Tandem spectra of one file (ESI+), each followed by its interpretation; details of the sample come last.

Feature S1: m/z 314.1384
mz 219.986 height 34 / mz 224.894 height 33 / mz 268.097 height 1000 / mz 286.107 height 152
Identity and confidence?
Best structure, with high confidence: Coumarin 314, CCOC(=O)c1cc2cc3c4c(c2oc1=O)CCCN4CCC3 (C18H19NO4, [M+H]+). RT = 524 s.
Annotated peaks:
  286.107 = C16H16NO4+ loss of C2H4
  268.097 = C16H14NO3+ loss of C2H6O
Chance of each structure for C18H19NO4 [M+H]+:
  Coumarin 314, CCOC(=O)c1cc2cc3c4c(c2oc1=O)CCCN4CCC3: 0.97
  other: 0.03

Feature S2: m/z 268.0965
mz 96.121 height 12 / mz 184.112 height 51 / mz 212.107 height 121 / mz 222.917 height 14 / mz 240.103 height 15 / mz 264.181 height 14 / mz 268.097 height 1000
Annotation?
The ion is C16H14NO3+. Likely class: Coumarins and derivatives. RT = 468 s.
Annotated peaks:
  268.097 = C16H14NO3+ precursor
  240.103 = C15H14NO2+ loss of CO
  212.107 = C14H14NO+ loss of C2O2
  184.112 = C13H14N+ loss of C3O3
Chance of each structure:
  Coumarin 343, O=C(O)c1cc2cc3c4c(c2oc1=O)CCCN4CCC3 as [M+H-H2O]+: 0.30
  Cc1cc(=O)oc2c1c(=O)n1c3c(cccc23)CCC1 as [M+H]+: 0.04
  other: 0.66

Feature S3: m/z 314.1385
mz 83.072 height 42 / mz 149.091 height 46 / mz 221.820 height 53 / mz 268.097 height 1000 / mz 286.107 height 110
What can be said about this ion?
The ion is C18H20NO4+. RT = 581 s.
Annotated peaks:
  286.107 = C16H16NO4+ loss of C2H4
  268.097 = C16H14NO3+ loss of C2H6O

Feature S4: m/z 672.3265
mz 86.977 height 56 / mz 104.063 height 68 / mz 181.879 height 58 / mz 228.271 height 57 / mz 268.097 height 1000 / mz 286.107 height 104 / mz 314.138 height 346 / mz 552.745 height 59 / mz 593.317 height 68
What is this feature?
Unassigned. RT = 460 s

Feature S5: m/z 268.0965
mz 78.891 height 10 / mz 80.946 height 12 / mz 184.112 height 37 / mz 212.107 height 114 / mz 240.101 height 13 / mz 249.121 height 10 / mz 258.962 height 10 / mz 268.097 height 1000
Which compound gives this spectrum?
The ion is C16H14NO3+. Likely class: Coumarins and derivatives. RT = 503 s.
Annotated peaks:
  268.097 = C16H14NO3+ precursor
  240.101 = C15H14NO2+ loss of CO
  212.107 = C14H14NO+ loss of C2O2
  184.112 = C13H14N+ loss of C3O3
Chance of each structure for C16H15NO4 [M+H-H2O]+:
  Coumarin 343, O=C(O)c1cc2cc3c4c(c2oc1=O)CCCN4CCC3: 0.30
  other: 0.70

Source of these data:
Instrument: Q Exactive
This injection: run type: pooled QC
Project: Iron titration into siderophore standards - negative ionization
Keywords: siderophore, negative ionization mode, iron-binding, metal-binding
